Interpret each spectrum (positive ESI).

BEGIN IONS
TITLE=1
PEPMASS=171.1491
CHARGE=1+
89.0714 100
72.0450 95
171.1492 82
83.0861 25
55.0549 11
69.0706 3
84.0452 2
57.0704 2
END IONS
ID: Ion C9H19N2O+, likely [M+H]+ of C9H18N2O; structure open. tR 0.0 min.
Peak assignments: 171.1492 C9H19N2O+ (precursor); 89.0714 C3H9N2O+ (C6H10 lost); 83.0861 C6H11+ (C3H8N2O lost); 72.0450 C3H6NO+ (C6H13N lost); 55.0549 C4H7+
Candidates for C9H18N2O [M+H]+, with the chance of each: 3-Cyclohexyl-1,1-dimethylurea, CN(C)C(=O)NC1CCCCC1, p=0.28; none of these, p=0.72

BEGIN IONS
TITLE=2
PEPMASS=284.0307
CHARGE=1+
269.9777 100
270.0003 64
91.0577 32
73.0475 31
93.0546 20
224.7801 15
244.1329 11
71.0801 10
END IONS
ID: Unknown. tR 0.1 min.

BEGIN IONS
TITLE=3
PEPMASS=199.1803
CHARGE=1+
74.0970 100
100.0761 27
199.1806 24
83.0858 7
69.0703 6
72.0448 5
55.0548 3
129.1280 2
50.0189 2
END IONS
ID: Ion C11H23N2O+, likely [M+H]+ of C11H22N2O; structure open. Class: Organic carbonic acids and derivatives. tR 0.1 min.
Peak assignments: 199.1806 C11H23N2O+ (precursor); 100.0761 C5H10NO+ (C6H13N lost); 83.0858 C6H11+; 74.0970 C4H12N+; 72.0448 C3H6NO+; 69.0703 C5H9+
Candidates for C11H22N2O [M+H]+, with the chance of each: 3-cyclohexyl-1,1-diethylurea, CCN(CC)C(=O)NC1CCCCC1, p=0.20; none of these, p=0.80

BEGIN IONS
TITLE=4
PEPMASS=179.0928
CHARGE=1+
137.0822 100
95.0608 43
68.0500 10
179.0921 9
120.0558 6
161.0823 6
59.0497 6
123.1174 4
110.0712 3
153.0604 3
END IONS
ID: Ion formula C8H11N4O+; adduct and structure open. tR 0.1 min.
Peak assignments: 179.0921 C8H11N4O+ (precursor); 161.0823 C8H9N4+ (H2O lost); 137.0822 C6H9N4+ (C2H2O lost); 120.0558 C6H6N3+ (C2H5NO lost); 95.0608 C5H7N2+ (C3H4N2O lost); 68.0500 C4H6N+; 59.0497 C3H7O+

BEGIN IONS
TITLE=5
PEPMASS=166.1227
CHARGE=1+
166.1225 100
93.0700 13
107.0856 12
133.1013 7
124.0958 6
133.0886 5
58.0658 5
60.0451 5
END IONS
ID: Ion formula C10H16NO+; adduct and structure open. tR 0.1 min.
Peak assignments: 166.1225 C10H16NO+ (precursor); 107.0856 C8H11+ (C2H5NO lost); 93.0700 C7H9+ (C3H7NO lost); 60.0451 C2H6NO+; 58.0658 C3H8N+

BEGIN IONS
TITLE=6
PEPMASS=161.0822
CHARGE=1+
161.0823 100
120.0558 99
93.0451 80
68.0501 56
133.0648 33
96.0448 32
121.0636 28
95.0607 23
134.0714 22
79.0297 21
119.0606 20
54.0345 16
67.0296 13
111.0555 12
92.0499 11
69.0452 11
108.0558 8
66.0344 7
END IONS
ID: Ion formula C8H9N4+; adduct and structure open. tR 0.1 min.
Peak assignments: 161.0823 C8H9N4+ (precursor); 134.0714 C7H8N3+ (HCN lost); 121.0636 C6H7N3+•; 120.0558 C6H6N3+ (C2H3N lost); 119.0606 C7H7N2+ (CH2N2 lost); 108.0558 C5H6N3+ (C3H3N lost); 95.0607 C5H7N2+ (C3H2N2 lost); 93.0451 C5H5N2+ (C3H4N2 lost); 92.0499 C6H6N+ (C2H3N3 lost); 79.0297 C4H3N2+ (C4H6N2 lost); 69.0452 C3H5N2+ (C5H4N2 lost); 68.0501 C4H6N+ (C4H3N3 lost); 67.0296 C3H3N2+ (C5H6N2 lost); 66.0344 C4H4N+ (C4H5N3 lost); 54.0345 C3H4N+

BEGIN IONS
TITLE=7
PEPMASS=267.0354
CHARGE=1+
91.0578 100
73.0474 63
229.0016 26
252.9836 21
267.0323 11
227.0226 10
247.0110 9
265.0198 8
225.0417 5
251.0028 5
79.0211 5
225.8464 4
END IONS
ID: Unassigned. tR 0.1 min.

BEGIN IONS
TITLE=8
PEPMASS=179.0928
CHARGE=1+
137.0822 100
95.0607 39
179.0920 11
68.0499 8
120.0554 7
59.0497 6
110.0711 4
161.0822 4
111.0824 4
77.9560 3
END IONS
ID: Ion formula C8H11N4O+; adduct and structure open. tR 0.2 min.
Peak assignments: 179.0920 C8H11N4O+ (precursor); 161.0822 C8H9N4+ (H2O lost); 137.0822 C6H9N4+ (C2H2O lost); 120.0554 C6H6N3+ (C2H5NO lost); 110.0711 C5H8N3+ (C3H3NO lost); 95.0607 C5H7N2+ (C3H4N2O lost); 68.0499 C4H6N+; 59.0497 C3H7O+

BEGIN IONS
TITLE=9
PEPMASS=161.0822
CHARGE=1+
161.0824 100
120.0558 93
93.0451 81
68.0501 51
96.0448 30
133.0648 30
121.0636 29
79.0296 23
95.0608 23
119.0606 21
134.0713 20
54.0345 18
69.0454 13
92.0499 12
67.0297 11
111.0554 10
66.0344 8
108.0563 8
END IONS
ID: Ion formula C8H9N4+; adduct and structure open. tR 0.2 min.
Peak assignments: 161.0824 C8H9N4+ (precursor); 134.0713 C7H8N3+ (HCN lost); 121.0636 C6H7N3+•; 120.0558 C6H6N3+ (C2H3N lost); 119.0606 C7H7N2+ (CH2N2 lost); 108.0563 C5H6N3+ (C3H3N lost); 95.0608 C5H7N2+ (C3H2N2 lost); 93.0451 C5H5N2+ (C3H4N2 lost); 92.0499 C6H6N+ (C2H3N3 lost); 79.0296 C4H3N2+ (C4H6N2 lost); 69.0454 C3H5N2+ (C5H4N2 lost); 68.0501 C4H6N+ (C4H3N3 lost); 67.0297 C3H3N2+ (C5H6N2 lost); 66.0344 C4H4N+ (C4H5N3 lost); 54.0345 C3H4N+

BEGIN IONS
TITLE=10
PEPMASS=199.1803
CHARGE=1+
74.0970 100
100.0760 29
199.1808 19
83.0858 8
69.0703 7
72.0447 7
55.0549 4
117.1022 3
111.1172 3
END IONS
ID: Ion C11H23N2O+, likely [M+H]+ of C11H22N2O; structure open. Class: Organic carbonic acids and derivatives. tR 0.2 min.
Peak assignments: 199.1808 C11H23N2O+ (precursor); 100.0760 C5H10NO+ (C6H13N lost); 83.0858 C6H11+; 74.0970 C4H12N+; 72.0447 C3H6NO+; 69.0703 C5H9+
Candidates for C11H22N2O [M+H]+, with the chance of each: 3-cyclohexyl-1,1-diethylurea, CCN(CC)C(=O)NC1CCCCC1, p=0.20; none of these, p=0.80

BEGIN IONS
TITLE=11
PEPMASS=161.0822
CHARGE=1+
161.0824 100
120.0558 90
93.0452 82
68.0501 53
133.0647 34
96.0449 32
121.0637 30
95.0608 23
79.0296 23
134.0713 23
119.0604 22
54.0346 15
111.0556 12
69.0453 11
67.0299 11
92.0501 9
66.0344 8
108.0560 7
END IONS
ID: Ion formula C8H9N4+; adduct and structure open. tR 0.3 min.
Peak assignments: 161.0824 C8H9N4+ (precursor); 134.0713 C7H8N3+ (HCN lost); 121.0637 C6H7N3+•; 120.0558 C6H6N3+ (C2H3N lost); 119.0604 C7H7N2+ (CH2N2 lost); 108.0560 C5H6N3+ (C3H3N lost); 95.0608 C5H7N2+ (C3H2N2 lost); 93.0452 C5H5N2+ (C3H4N2 lost); 92.0501 C6H6N+ (C2H3N3 lost); 79.0296 C4H3N2+ (C4H6N2 lost); 69.0453 C3H5N2+ (C5H4N2 lost); 68.0501 C4H6N+ (C4H3N3 lost); 67.0299 C3H3N2+ (C5H6N2 lost); 66.0344 C4H4N+ (C4H5N3 lost); 54.0346 C3H4N+

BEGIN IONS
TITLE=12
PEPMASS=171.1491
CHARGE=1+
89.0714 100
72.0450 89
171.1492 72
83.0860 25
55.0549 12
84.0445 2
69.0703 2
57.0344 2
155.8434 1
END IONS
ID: Ion C9H19N2O+, likely [M+H]+ of C9H18N2O; structure open. tR 0.3 min.
Peak assignments: 171.1492 C9H19N2O+ (precursor); 89.0714 C3H9N2O+ (C6H10 lost); 83.0860 C6H11+ (C3H8N2O lost); 72.0450 C3H6NO+ (C6H13N lost); 55.0549 C4H7+
Candidates for C9H18N2O [M+H]+, with the chance of each: 3-Cyclohexyl-1,1-dimethylurea, CN(C)C(=O)NC1CCCCC1, p=0.28; none of these, p=0.72

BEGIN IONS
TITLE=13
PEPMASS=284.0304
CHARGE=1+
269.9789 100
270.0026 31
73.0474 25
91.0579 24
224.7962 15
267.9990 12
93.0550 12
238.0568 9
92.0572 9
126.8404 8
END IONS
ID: No annotation. tR 0.3 min.

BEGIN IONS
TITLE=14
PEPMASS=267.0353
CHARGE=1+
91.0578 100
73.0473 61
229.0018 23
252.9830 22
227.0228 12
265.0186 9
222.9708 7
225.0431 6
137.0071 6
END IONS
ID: No confident match or formula. tR 0.3 min.

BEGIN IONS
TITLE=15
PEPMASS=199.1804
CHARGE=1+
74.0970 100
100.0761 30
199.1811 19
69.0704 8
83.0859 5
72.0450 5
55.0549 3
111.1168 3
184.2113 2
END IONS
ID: Ion C11H23N2O+, likely [M+H]+ of C11H22N2O; structure open. Class: Organic carbonic acids and derivatives. tR 0.3 min.
Peak assignments: 199.1811 C11H23N2O+ (precursor); 100.0761 C5H10NO+ (C6H13N lost); 83.0859 C6H11+; 74.0970 C4H12N+; 72.0450 C3H6NO+; 69.0704 C5H9+
Candidates for C11H22N2O [M+H]+, with the chance of each: 3-cyclohexyl-1,1-diethylurea, CCN(CC)C(=O)NC1CCCCC1, p=0.20; none of these, p=0.80

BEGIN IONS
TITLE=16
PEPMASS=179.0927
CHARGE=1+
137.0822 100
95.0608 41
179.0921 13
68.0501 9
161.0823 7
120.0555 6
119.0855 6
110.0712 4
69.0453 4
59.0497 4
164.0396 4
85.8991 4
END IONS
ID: Ion formula C8H11N4O+; adduct and structure open. tR 0.3 min.
Peak assignments: 179.0921 C8H11N4O+ (precursor); 161.0823 C8H9N4+ (H2O lost); 137.0822 C6H9N4+ (C2H2O lost); 120.0555 C6H6N3+ (C2H5NO lost); 110.0712 C5H8N3+ (C3H3NO lost); 95.0608 C5H7N2+ (C3H4N2O lost); 69.0453 C3H5N2+; 68.0501 C4H6N+; 59.0497 C3H7O+

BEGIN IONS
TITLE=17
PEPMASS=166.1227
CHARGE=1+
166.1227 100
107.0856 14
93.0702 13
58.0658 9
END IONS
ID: Ion formula C10H16NO+; adduct and structure open. tR 0.4 min.
Peak assignments: 166.1227 C10H16NO+ (precursor); 107.0856 C8H11+ (C2H5NO lost); 93.0702 C7H9+ (C3H7NO lost); 58.0658 C3H8N+

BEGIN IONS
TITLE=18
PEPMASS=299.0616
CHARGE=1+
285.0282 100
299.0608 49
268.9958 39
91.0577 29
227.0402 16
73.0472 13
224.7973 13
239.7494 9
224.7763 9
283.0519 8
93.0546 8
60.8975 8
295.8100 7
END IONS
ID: Unknown. tR 0.4 min.

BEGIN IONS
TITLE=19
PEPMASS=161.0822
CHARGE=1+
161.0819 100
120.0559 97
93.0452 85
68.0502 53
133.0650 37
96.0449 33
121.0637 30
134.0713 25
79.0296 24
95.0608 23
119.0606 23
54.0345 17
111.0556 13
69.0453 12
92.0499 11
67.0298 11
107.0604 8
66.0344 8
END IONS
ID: Ion formula C8H9N4+; adduct and structure open. tR 0.4 min.
Peak assignments: 161.0819 C8H9N4+ (precursor); 134.0713 C7H8N3+ (HCN lost); 121.0637 C6H7N3+•; 120.0559 C6H6N3+ (C2H3N lost); 119.0606 C7H7N2+ (CH2N2 lost); 107.0604 C6H7N2+ (C2H2N2 lost); 95.0608 C5H7N2+ (C3H2N2 lost); 93.0452 C5H5N2+ (C3H4N2 lost); 92.0499 C6H6N+ (C2H3N3 lost); 79.0296 C4H3N2+ (C4H6N2 lost); 69.0453 C3H5N2+ (C5H4N2 lost); 68.0502 C4H6N+ (C4H3N3 lost); 67.0298 C3H3N2+ (C5H6N2 lost); 66.0344 C4H4N+ (C4H5N3 lost); 54.0345 C3H4N+

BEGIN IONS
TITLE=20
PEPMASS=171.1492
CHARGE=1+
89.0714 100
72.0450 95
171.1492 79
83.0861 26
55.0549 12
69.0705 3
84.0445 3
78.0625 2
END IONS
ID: Ion C9H19N2O+, likely [M+H]+ of C9H18N2O; structure open. tR 0.4 min.
Peak assignments: 171.1492 C9H19N2O+ (precursor); 89.0714 C3H9N2O+ (C6H10 lost); 83.0861 C6H11+ (C3H8N2O lost); 72.0450 C3H6NO+ (C6H13N lost); 55.0549 C4H7+
Candidates for C9H18N2O [M+H]+, with the chance of each: 3-Cyclohexyl-1,1-dimethylurea, CN(C)C(=O)NC1CCCCC1, p=0.28; none of these, p=0.72

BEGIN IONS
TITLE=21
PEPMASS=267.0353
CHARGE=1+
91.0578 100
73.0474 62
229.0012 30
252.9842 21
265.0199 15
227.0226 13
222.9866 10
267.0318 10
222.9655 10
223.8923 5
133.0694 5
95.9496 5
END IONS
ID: No annotation. tR 0.4 min.

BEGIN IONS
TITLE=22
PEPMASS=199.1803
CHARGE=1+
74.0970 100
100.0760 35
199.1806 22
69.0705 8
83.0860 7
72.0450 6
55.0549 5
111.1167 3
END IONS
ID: Ion C11H23N2O+, likely [M+H]+ of C11H22N2O; structure open. Class: Organic carbonic acids and derivatives. tR 0.4 min.
Peak assignments: 199.1806 C11H23N2O+ (precursor); 100.0760 C5H10NO+ (C6H13N lost); 83.0860 C6H11+; 74.0970 C4H12N+; 72.0450 C3H6NO+; 69.0705 C5H9+; 55.0549 C4H7+
Candidates for C11H22N2O [M+H]+, with the chance of each: 3-cyclohexyl-1,1-diethylurea, CCN(CC)C(=O)NC1CCCCC1, p=0.20; none of these, p=0.80

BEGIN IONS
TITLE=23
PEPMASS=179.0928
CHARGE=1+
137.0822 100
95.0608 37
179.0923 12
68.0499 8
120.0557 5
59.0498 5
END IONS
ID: Ion C8H11N4O+, likely [M+H]+ of C8H10N4O; structure open. tR 0.4 min.
Peak assignments: 179.0923 C8H11N4O+ (precursor); 137.0822 C6H9N4+ (C2H2O lost); 120.0557 C6H6N3+ (C2H5NO lost); 95.0608 C5H7N2+ (C3H4N2O lost); 68.0499 C4H6N+; 59.0498 C3H7O+

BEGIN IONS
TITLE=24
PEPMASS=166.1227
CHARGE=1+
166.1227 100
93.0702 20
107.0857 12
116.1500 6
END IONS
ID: Ion formula C10H16NO+; adduct and structure open. tR 0.5 min.
Peak assignments: 166.1227 C10H16NO+ (precursor); 107.0857 C8H11+ (C2H5NO lost); 93.0702 C7H9+ (C3H7NO lost)

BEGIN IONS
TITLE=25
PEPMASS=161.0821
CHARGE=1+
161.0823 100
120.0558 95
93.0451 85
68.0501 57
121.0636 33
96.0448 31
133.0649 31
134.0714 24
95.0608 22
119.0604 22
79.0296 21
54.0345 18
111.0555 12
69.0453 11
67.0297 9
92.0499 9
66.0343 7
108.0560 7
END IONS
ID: Ion formula C8H9N4+; adduct and structure open. tR 0.5 min.
Peak assignments: 161.0823 C8H9N4+ (precursor); 134.0714 C7H8N3+ (HCN lost); 121.0636 C6H7N3+•; 120.0558 C6H6N3+ (C2H3N lost); 119.0604 C7H7N2+ (CH2N2 lost); 108.0560 C5H6N3+ (C3H3N lost); 95.0608 C5H7N2+ (C3H2N2 lost); 93.0451 C5H5N2+ (C3H4N2 lost); 92.0499 C6H6N+ (C2H3N3 lost); 79.0296 C4H3N2+ (C4H6N2 lost); 69.0453 C3H5N2+ (C5H4N2 lost); 68.0501 C4H6N+ (C4H3N3 lost); 67.0297 C3H3N2+ (C5H6N2 lost); 66.0343 C4H4N+ (C4H5N3 lost); 54.0345 C3H4N+

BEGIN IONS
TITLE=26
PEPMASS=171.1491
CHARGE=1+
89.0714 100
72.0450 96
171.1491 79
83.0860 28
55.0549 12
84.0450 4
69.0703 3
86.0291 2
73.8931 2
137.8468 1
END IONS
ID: Ion C9H19N2O+, likely [M+H]+ of C9H18N2O; structure open. tR 0.5 min.
Peak assignments: 171.1491 C9H19N2O+ (precursor); 89.0714 C3H9N2O+ (C6H10 lost); 84.0450 C4H6NO+ (C5H13N lost); 83.0860 C6H11+ (C3H8N2O lost); 72.0450 C3H6NO+ (C6H13N lost); 55.0549 C4H7+
Candidates for C9H18N2O [M+H]+, with the chance of each: 3-Cyclohexyl-1,1-dimethylurea, CN(C)C(=O)NC1CCCCC1, p=0.28; none of these, p=0.72

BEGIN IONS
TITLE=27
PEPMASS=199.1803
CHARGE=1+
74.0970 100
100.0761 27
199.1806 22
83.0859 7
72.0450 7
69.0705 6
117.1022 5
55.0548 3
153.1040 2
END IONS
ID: Ion C11H23N2O+, likely [M+H]+ of C11H22N2O; structure open. Class: Organic carbonic acids and derivatives. tR 0.5 min.
Peak assignments: 199.1806 C11H23N2O+ (precursor); 117.1022 C5H13N2O+ (C6H10 lost); 100.0761 C5H10NO+ (C6H13N lost); 83.0859 C6H11+; 74.0970 C4H12N+; 72.0450 C3H6NO+; 69.0705 C5H9+
Candidates for C11H22N2O [M+H]+, with the chance of each: 3-cyclohexyl-1,1-diethylurea, CCN(CC)C(=O)NC1CCCCC1, p=0.20; none of these, p=0.80

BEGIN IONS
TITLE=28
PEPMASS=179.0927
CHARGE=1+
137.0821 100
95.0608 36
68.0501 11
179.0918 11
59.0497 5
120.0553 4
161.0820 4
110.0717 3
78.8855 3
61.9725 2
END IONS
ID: Ion formula C8H11N4O+; adduct and structure open. tR 0.5 min.
Peak assignments: 179.0918 C8H11N4O+ (precursor); 161.0820 C8H9N4+ (H2O lost); 137.0821 C6H9N4+ (C2H2O lost); 120.0553 C6H6N3+ (C2H5NO lost); 95.0608 C5H7N2+ (C3H4N2O lost); 68.0501 C4H6N+; 59.0497 C3H7O+

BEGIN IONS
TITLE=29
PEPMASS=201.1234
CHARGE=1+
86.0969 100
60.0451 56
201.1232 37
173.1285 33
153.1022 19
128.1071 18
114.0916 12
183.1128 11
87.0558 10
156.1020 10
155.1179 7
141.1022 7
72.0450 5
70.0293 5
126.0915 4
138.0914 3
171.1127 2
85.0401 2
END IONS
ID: Ion C9H17N2O3+, likely [M+H]+ of C9H16N2O3; structure open. Class: Carboxylic acids and derivatives. tR 0.5 min.
Peak assignments: 201.1232 C9H17N2O3+ (precursor); 183.1128 C9H15N2O2+ (H2O lost); 173.1285 C8H17N2O2+ (CO lost); 156.1020 C8H14NO2+ (CH3NO lost); 155.1179 C8H15N2O+ (CH2O2 lost); 153.1022 C8H13N2O+ (CH4O2 lost); 141.1022 C7H13N2O+ (C2H4O2 lost); 128.1071 C7H14NO+ (C2H3NO2 lost); 126.0915 C7H12NO+ (C2H5NO2 lost); 114.0916 C6H12NO+ (C3H5NO2 lost); 87.0558 C3H7N2O+; 86.0969 C5H12N+; 72.0450 C3H6NO+; 70.0293 C3H4NO+; 60.0451 C2H6NO+
Candidates, with the chance of each: CC(C)CC1N=C(O)C(CO)N=C1O as [M+H]+, p=0.30; Cyclo-(Ile-Ser), CCC(C)C1NC(=O)C(CO)NC1=O as [M+H]+, p=0.14; Serylleucine, CC(C)CC(NC(=O)C(N)CO)C(=O)O as [M+H-H2O]+, p=0.05; none of these, p=0.51

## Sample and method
Source: Bacillus subtilis
Acquired on: Q Exactive HF
Preparation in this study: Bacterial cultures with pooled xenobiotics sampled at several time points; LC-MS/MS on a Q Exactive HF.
Time: time point 7
Method: Q Exactive HF
Data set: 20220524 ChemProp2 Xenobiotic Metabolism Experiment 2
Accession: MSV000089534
